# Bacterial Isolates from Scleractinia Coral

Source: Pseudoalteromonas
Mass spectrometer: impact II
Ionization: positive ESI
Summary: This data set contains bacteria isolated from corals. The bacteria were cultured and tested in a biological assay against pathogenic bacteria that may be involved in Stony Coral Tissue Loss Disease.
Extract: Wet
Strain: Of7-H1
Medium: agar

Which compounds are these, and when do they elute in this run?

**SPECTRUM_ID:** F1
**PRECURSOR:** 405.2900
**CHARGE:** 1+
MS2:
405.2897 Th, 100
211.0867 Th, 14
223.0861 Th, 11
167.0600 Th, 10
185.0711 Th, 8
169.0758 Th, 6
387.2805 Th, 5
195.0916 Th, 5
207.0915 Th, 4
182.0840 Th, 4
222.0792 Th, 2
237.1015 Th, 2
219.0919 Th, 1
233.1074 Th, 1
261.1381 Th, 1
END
Likely formula C27H36N2O ([M+H]+, ion C27H37N2O+). Likely class: Harmala alkaloids. Observed at 20.0 min.
Peaks:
- 405.2897 C27H37N2O+ precursor
- 387.2805 C27H35N2+
- 261.1381 C18H17N2+
- 237.1015 C15H13N2O+
- 233.1074 C16H13N2+
- 223.0861 C14H11N2O+
- 222.0792 C14H10N2O+•
- 219.0919 C15H11N2+
- 211.0867 C13H11N2O+
- 207.0915 C14H11N2+
- 195.0916 C13H11N2+
- 185.0711 C11H9N2O+
- 182.0840 C12H10N2+•
- 169.0758 C11H9N2+
- 167.0600 C11H7N2+

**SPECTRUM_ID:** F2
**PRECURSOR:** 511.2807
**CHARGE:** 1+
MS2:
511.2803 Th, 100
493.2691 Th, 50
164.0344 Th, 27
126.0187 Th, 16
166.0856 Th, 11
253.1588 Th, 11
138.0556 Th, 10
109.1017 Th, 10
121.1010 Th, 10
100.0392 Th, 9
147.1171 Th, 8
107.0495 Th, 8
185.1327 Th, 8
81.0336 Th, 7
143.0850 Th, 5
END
Likely formula C29H38N2O6 ([M+H]+, ion C29H39N2O6+). Observed at 16.4 min.
Possible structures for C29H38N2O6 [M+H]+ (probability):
- Maltophilin, CCC1CC2CC3C4CC=CC(=O)NCCC(O)C5NC(=O)C(=C(O)C=CC4CC(=O)C3C2C1C)C5=O, p=13%
- other, p=87%
Peaks:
- 511.2803 C29H39N2O6+ precursor
- 493.2691 C29H37N2O5+
- 253.1588 C18H21O+
- 185.1327 C14H17+
- 166.0856 C9H12NO2+
- 164.0344 C8H6NO3+
- 147.1171 C11H15+
- 143.0850 C11H11+
- 138.0556 C7H8NO2+
- 126.0187 C5H4NO3+
- 121.1010 C9H13+
- 109.1017 C8H13+
- 107.0495 C7H7O+
- 100.0392 C4H6NO2+
- 81.0336 C5H5O+

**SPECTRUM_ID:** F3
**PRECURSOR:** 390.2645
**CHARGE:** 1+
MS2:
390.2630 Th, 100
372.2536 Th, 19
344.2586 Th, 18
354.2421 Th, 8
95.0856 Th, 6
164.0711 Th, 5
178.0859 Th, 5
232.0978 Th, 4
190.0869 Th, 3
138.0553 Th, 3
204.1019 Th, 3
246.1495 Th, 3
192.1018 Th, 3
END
Composition C23H36NO4+; not identified further. Observed at 16.8 min.
Peaks:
- 390.2630 C23H36NO4+ precursor
- 372.2536 C23H34NO3+
- 354.2421 C23H32NO2+
- 344.2586 C22H34NO2+
- 246.1495 C15H20NO2+
- 232.0978 C13H14NO3+
- 204.1019 C12H14NO2+
- 192.1018 C11H14NO2+
- 190.0869 C11H12NO2+
- 178.0859 C10H12NO2+
- 164.0711 C9H10NO2+
- 138.0553 C7H8NO2+
- 95.0856 C7H11+

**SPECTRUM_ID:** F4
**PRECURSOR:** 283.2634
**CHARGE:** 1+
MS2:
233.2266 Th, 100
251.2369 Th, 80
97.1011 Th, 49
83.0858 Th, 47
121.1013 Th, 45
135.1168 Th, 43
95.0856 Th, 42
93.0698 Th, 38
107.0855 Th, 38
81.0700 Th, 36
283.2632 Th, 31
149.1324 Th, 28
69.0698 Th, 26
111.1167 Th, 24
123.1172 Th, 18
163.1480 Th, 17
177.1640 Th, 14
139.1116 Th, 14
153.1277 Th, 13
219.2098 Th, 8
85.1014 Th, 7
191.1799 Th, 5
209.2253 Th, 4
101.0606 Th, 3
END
Composition C18H35O2+; not identified further. Likely class: Fatty Acyls. Observed at 18.6 min.
Peaks:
- 283.2632 C18H35O2+ precursor
- 251.2369 C17H31O+
- 233.2266 C17H29+
- 219.2098 C16H27+
- 209.2253 C15H29+
- 153.1277 C10H17O+
- 149.1324 C11H17+
- 139.1116 C9H15O+
- 135.1168 C10H15+
- 123.1172 C9H15+
- 121.1013 C9H13+
- 111.1167 C8H15+
- 107.0855 C8H11+
- 97.1011 C7H13+
- 95.0856 C7H11+
- 93.0698 C7H9+
- 85.1014 C6H13+
- 83.0858 C6H11+
- 81.0700 C6H9+
- 69.0698 C5H9+

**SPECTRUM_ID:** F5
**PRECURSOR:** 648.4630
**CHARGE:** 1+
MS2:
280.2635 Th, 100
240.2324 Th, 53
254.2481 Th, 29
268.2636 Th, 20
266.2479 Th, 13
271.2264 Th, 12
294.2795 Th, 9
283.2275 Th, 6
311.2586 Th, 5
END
Likely formula C34H66NO8P ([M+H]+, ion C34H67NO8P+). Likely class: Glycerophospholipids. Observed at 18.0 min.
Possible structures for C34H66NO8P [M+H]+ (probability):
- CCCCCCC=CCCCCCCCC(=O)NCCOP(=O)(O)OCC(O)COC(=O)CCCCCCCCCCCC, p=18%
- CCCCCCC=CCCCCCCCC(=O)OCC(O)COP(=O)(O)OCCNC(=O)CCCCCCCCCCCC, p=9%
- CCCCCC=CCCCCCCCC(=O)OCC(O)COP(=O)(O)OCCNC(=O)CCCCCCCCCCCCC, p=4%
- other, p=69%
Peaks:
- 311.2586 C19H35O3+
- 294.2795 C19H36NO+
- 283.2275 C17H31O3+
- 280.2635 C18H34NO+
- 271.2264 C16H31O3+
- 268.2636 C17H34NO+
- 266.2479 C17H32NO+
- 254.2481 C16H32NO+
- 240.2324 C15H30NO+

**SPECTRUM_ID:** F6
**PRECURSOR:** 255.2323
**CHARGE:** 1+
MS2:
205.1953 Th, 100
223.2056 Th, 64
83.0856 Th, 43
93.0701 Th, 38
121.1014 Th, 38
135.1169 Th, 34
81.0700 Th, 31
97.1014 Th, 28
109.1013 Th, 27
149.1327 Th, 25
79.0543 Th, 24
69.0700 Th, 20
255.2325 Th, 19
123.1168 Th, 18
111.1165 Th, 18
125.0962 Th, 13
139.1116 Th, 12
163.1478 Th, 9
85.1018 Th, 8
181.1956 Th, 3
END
Composition C16H31O2+; not identified further. Likely class: Fatty Acyls. Observed at 17.3 min.
Possible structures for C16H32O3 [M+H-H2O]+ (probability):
- methyl 10-hydroxypentadecanoate, CCCCCC(O)CCCCCCCCC(=O)OC, p=6%
- methyl 8-hydroxypentadecanoate, CCCCCCCC(O)CCCCCCC(=O)OC, p=5%
- methyl 7-hydroxypentadecanoate, CCCCCCCCC(O)CCCCCC(=O)OC, p=5%
- methyl 9-hydroxypentadecanoate, CCCCCCC(O)CCCCCCCC(=O)OC, p=5%
- other, p=79%
Peaks:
- 255.2325 C16H31O2+ precursor
- 223.2056 C15H27O+
- 205.1953 C15H25+
- 139.1116 C9H15O+
- 135.1169 C10H15+
- 125.0962 C8H13O+
- 123.1168 C9H15+
- 121.1014 C9H13+
- 111.1165 C8H15+
- 109.1013 C8H13+
- 97.1014 C7H13+
- 93.0701 C7H9+
- 85.1018 C6H13+
- 83.0856 C6H11+
- 81.0700 C6H9+
- 79.0543 C6H7+
- 69.0700 C5H9+

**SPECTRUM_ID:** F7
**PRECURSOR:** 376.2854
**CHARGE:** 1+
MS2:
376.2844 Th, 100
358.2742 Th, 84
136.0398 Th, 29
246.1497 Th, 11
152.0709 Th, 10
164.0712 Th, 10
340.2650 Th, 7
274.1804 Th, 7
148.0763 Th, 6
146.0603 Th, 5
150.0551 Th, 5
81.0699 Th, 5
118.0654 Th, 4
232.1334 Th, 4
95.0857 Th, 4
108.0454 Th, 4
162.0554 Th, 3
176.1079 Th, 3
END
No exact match. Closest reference: *Nc1c(O)cccc1C(=O)O with * = one 10:1 alkyl chain ([M+H]+ 292.1907), shifted by +84.0939 (+C6H12). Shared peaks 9, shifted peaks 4. So [M+H]+ of C23H37NO3. The scaffold is a hypothesis. Observed at 17.0 min.
Peaks:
- 376.2844 C23H38NO3+ precursor
- 358.2742 C23H36NO2+
- 340.2650 C23H34NO+
- 274.1804 C17H24NO2+
- 246.1497 C15H20NO2+
- 232.1334 C14H18NO2+
- 164.0712 C9H10NO2+
- 162.0554 C9H8NO2+
- 150.0551 C8H8NO2+
- 148.0763 C9H10NO+
- 146.0603 C9H8NO+
- 136.0398 C7H6NO2+
- 95.0857 C7H11+
- 81.0699 C6H9+

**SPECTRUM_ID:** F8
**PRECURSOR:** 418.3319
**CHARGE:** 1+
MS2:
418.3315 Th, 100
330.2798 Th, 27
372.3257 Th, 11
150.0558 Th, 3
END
Likely formula C26H43NO3 ([M+H]+, ion C26H44NO3+). Observed at 18.2 min.
Peaks:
- 418.3315 C26H44NO3+ precursor
- 372.3257 C25H42NO+
- 330.2798 C22H36NO+
- 150.0558 C8H8NO2+

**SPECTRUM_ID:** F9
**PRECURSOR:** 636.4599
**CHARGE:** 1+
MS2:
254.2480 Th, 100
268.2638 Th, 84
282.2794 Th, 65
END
Composition C33H67NO8P+; not identified further. Likely class: Glycerophospholipids. Observed at 18.5 min.
Peaks:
- 282.2794 C18H36NO+
- 268.2638 C17H34NO+
- 254.2480 C16H32NO+

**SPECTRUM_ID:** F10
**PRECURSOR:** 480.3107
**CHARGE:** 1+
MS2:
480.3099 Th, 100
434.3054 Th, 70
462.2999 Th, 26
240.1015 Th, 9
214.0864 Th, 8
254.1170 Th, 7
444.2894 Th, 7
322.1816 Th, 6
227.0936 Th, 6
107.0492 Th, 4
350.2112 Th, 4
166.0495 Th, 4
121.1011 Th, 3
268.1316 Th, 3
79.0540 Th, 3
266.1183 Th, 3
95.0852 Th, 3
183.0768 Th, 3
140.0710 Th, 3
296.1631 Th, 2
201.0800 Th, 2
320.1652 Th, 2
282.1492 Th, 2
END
Composition C30H42NO4+; not identified further. Observed at 18.6 min.
Peaks:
- 480.3099 C30H42NO4+ precursor
- 462.2999 C30H40NO3+
- 444.2894 C30H38NO2+
- 434.3054 C29H40NO2+
- 350.2112 C23H28NO2+
- 322.1816 C21H24NO2+
- 268.1316 C17H18NO2+
- 266.1183 C17H16NO2+
- 254.1170 C16H16NO2+
- 240.1015 C15H14NO2+
- 214.0864 C13H12NO2+
- 166.0495 C8H8NO3+
- 140.0710 C7H10NO2+
- 121.1011 C9H13+
- 107.0492 C7H7O+
- 95.0852 C7H11+
- 79.0540 C6H7+

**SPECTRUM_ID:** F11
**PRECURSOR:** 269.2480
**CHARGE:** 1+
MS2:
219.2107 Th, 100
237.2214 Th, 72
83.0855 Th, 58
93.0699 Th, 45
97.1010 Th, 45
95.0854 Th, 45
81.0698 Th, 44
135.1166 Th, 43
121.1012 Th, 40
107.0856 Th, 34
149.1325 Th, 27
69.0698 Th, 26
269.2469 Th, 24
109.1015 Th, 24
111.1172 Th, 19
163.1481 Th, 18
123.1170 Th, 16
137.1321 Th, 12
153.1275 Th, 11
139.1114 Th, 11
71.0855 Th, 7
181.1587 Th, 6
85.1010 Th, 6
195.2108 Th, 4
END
Composition C17H33O2+; not identified further. Likely class: Fatty Acyls. May be an in-source fragment. Observed at 17.9 min.
Peaks:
- 269.2469 C17H33O2+ precursor
- 237.2214 C16H29O+
- 219.2107 C16H27+
- 195.2108 C14H27+
- 181.1587 C12H21O+
- 153.1275 C10H17O+
- 139.1114 C9H15O+
- 137.1321 C10H17+
- 135.1166 C10H15+
- 123.1170 C9H15+
- 121.1012 C9H13+
- 111.1172 C8H15+
- 109.1015 C8H13+
- 107.0856 C8H11+
- 97.1010 C7H13+
- 95.0854 C7H11+
- 93.0699 C7H9+
- 85.1010 C6H13+
- 83.0855 C6H11+
- 81.0698 C6H9+
- 71.0855 C5H11+
- 69.0698 C5H9+

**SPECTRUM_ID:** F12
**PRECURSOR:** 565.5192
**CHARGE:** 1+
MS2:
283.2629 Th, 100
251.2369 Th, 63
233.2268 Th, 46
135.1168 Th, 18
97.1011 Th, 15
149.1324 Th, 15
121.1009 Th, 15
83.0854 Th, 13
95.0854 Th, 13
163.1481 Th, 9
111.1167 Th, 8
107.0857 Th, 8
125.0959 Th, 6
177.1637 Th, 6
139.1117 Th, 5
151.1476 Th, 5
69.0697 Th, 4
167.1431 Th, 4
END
Composition C36H69O4+; not identified further. Observed at 18.6 min.
Peaks:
- 283.2629 C18H35O2+
- 251.2369 C17H31O+
- 233.2268 C17H29+
- 177.1637 C13H21+
- 163.1481 C12H19+
- 151.1476 C11H19+
- 149.1324 C11H17+
- 139.1117 C9H15O+
- 135.1168 C10H15+
- 125.0959 C8H13O+
- 121.1009 C9H13+
- 111.1167 C8H15+
- 107.0857 C8H11+
- 97.1011 C7H13+
- 95.0854 C7H11+
- 83.0854 C6H11+

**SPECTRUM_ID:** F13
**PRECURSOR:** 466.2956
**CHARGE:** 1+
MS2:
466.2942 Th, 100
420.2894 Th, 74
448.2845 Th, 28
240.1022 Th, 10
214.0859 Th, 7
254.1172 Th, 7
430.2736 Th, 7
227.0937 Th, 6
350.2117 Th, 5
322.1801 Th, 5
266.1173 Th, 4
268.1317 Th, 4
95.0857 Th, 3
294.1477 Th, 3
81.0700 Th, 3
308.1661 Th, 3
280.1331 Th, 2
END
Composition C29H40NO4+; not identified further. Observed at 18.0 min.
Peaks:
- 466.2942 C29H40NO4+ precursor
- 448.2845 C29H38NO3+
- 430.2736 C29H36NO2+
- 420.2894 C28H38NO2+
- 350.2117 C23H28NO2+
- 322.1801 C21H24NO2+
- 268.1317 C17H18NO2+
- 266.1173 C17H16NO2+
- 254.1172 C16H16NO2+
- 240.1022 C15H14NO2+
- 214.0859 C13H12NO2+
- 95.0857 C7H11+

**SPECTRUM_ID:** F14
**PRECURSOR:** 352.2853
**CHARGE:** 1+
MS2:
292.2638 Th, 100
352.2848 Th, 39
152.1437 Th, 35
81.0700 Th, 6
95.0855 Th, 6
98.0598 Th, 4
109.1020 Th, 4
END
Composition C21H38NO3+; not identified further. Observed at 16.9 min.
Peaks:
- 352.2848 C21H38NO3+ precursor
- 292.2638 C19H34NO+
- 152.1437 C10H18N+
- 95.0855 C7H11+
- 81.0700 C6H9+

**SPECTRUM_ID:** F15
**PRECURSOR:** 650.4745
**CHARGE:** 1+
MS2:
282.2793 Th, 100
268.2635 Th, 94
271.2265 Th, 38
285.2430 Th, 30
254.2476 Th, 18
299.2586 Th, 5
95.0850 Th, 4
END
Composition C34H69NO8P+; not identified further. Likely class: Glycerophospholipids. Observed at 19.2 min.
Peaks:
- 299.2586 C18H35O3+
- 285.2430 C17H33O3+
- 282.2793 C18H36NO+
- 271.2265 C16H31O3+
- 268.2635 C17H34NO+
- 254.2476 C16H32NO+
